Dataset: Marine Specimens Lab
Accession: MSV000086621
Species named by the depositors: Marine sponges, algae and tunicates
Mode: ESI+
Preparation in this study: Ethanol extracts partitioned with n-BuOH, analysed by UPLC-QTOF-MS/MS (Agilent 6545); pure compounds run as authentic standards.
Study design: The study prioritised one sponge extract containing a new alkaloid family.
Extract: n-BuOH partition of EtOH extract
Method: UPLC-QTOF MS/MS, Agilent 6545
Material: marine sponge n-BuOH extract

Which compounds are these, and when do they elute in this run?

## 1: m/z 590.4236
VS (>70%) | 89.0604
S (30-70%) | 71.0862 [C5H11+] 57.0704 [C4H9+]
M (10-30%) | 133.0877 121.0647 [C8H9O+] 247.2060 [C17H27O+] 85.1012 [C6H13+] 90.0624 165.0896 [C10H13O2+] 87.0455 [C4H7O2+]
W (<10%) | 291.2291 [C19H31O2+] 147.0825 103.0567 86.1082 91.0538 [C7H7+] 248.2057 192.1061 209.1156 58.0651 107.0845 80.9732 119.0456
Interpretation: The ion is C31H60NO9+. Elutes at 3.5 min.

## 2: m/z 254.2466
VS (>70%) | 55.0542 [C4H7+]
S (30-70%) | 57.0706 [C4H9+]
M (10-30%) | 79.0528 [C6H7+] 67.0555 [C5H7+] 69.0711 [C5H9+] 93.0685 [C7H9+]
W (<10%) | 83.0501 [C5H7O+] 83.0877 72.0791 56.0479 [C3H6N+] 96.0771 53.9368 55.0178 [C3H3O+] 68.0499 [C4H6N+] 70.0656 [C4H8N+] 168.1004 186.1012 100.0760 [C5H10NO+] 81.0730 92.0642 114.0863 136.8737
Interpretation: The ion is C16H32NO+. Elutes at 3.8 min.

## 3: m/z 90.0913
VS (>70%) | 56.0501 [C3H6N+ loss of CH6O]
S (30-70%) | 55.9310 72.0798 [C4H10N+ loss of H2O]
W (<10%) | 79.0419 63.9268 55.0407
Interpretation: Likely formula C4H11NO ([M+H]+, ion C4H12NO+). Elutes at 0.3 min.
Structure candidates for C4H11NO [M+H]+, most likely first: Dimethylethanolamine, CN(C)CCO: 0.44; propan-2-yloxymethanamine, CC(C)OCN: 0.09; 1-aminobutan-2-ol, CCC(O)CN: 0.05; none of these: 0.42

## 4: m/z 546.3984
VS (>70%) | 89.0603
S (30-70%) | 71.0845 [C5H11+] 121.0649 [C8H9O+] 57.0710 [C4H9+] 85.1010 [C6H13+]
M (10-30%) | 247.2043 [C17H27O+] 133.0873 77.0387 [C6H5+]
W (<10%) | 86.1057 177.1044 165.0890 90.0632 122.0694 105.0699 [C8H9+] 163.1087 209.1111 69.0670 221.8338 147.0822 125.0671 119.0475 [C8H7O+] 55.0204
Interpretation: The ion is C29H56NO8+. Elutes at 3.5 min.

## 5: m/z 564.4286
VS (>70%) | 120.9950 [C3H5O3S+]
M (10-30%) | 102.9853 [C3H3O2S+] 57.0697 [C4H9+] 71.0851 [C5H11+]
W (<10%) | 73.0276 [C3H5O2+] 282.2821 310.3078 [C20H40NO+] 311.3103 121.9988 85.0998 [C6H13+] 103.9885 55.0175 [C3H3O+] 193.0135 74.9874 283.2853 111.1178 83.0873
Interpretation: Likely formula C30H58O6S ([M+NH4]+, ion C30H62NO6S+). Elutes at 4.9 min.
Structure candidates for C30H58O6S [M+NH4]+, most likely first: Propanoic acid, 3,3'-sulfonylbis-, didodecyl ester, CCCCCCCCCCCCOC(=O)CCS(=O)(=O)CCC(=O)OCCCCCCCCCCCC: 0.17; CCCCCCCCCCC(C)OC(=O)CCS(=O)(=O)CCC(=O)OC(C)CCCCCCCCCC (in silico): 0.03; none of these: 0.80

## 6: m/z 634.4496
VS (>70%) | 89.0596 [C4H9O2+]
S (30-70%) | 71.0853 [C5H11+] 57.0697 [C4H9+] 133.0865 [C6H13O3+]
M (10-30%) | 247.2055 [C17H27O+] 85.1013 [C6H13+] 291.2310 [C19H31O2+] 121.0653 [C8H9O+] 165.0915 [C10H13O2+] 147.0790 [C10H11O+]
W (<10%) | 87.0434 [C4H7O2+] 123.0820 69.0686 248.2211 177.1159 191.1118 163.1082 248.2039 134.0885 163.1480 90.0613 73.0277
Interpretation: Tentative: Nonoxynol-9 (C33H60O10, [M+NH4]+), O(CCOCCOCCOCCOCCOCCOCCOCCOCCO)c1ccc(CCCCCCCCC)cc1, or a close isomer. Elutes at 3.5 min.

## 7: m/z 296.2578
VS (>70%) | 55.0183 [C3H3O+] 57.0696 [C4H9+]
S (30-70%) | 55.0544 [C4H7+] 81.0693 [C6H9+] 69.0713 [C5H9+] 67.0543 [C5H7+]
M (10-30%) | 71.0839 [C5H11+] 79.0546 [C6H7+] 95.0861 [C7H11+] 97.0658 [C6H9O+] 83.0875 93.0678 119.0849 [C9H11+] 82.0726
W (<10%) | 77.0389 [C6H5+] 91.0541 [C7H7+] 94.0707 71.0489 [C4H7O+] 109.0996 [C8H13+] 111.0783 96.0874 83.0501 [C5H7O+]
Interpretation: The ion is C18H34NO2+. Elutes at 3.3 min.

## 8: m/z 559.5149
VS (>70%) | 559.5150 [precursor]
S (30-70%) | 57.0706 [C4H9+] 104.9998
M (10-30%) | 281.2925 [C18H37N2+] 85.1012 [C6H13+] 71.0861 [C5H11+] 282.2751
W (<10%) | 441.0154 264.2614 515.3195 89.0583 59.0499 [C3H7O+] 58.0729 296.1753 388.1779 516.3309 83.0829 469.3206 488.5171 353.2901 175.1436 [C8H19N2O2+] 69.0679
Interpretation: Likely formula C34H68N2O2 ([M+Na]+, ion C34H68N2NaO2+). This ion alone may not settle the call. Elutes at 5.2 min.

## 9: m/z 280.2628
VS (>70%) | 55.0542 [C4H7+]
S (30-70%) | 67.0545 [C5H7+] 69.0709 [C5H9+] 81.0700 [C6H9+]
M (10-30%) | 57.0729 79.0542 [C6H7+] 95.0849 [C7H11+] 84.0847 70.0642 [C4H8N+] 72.0833
W (<10%) | 71.0857 [C5H11+] 68.0589 55.0180 [C3H3O+] 71.0704 97.0621 58.0730 83.0833 93.0702 [C7H9+] 160.0863 147.1127 153.1264 [C10H17O+] 88.0368
Interpretation: The ion is C18H34NO+. Elutes at 3.3 min.
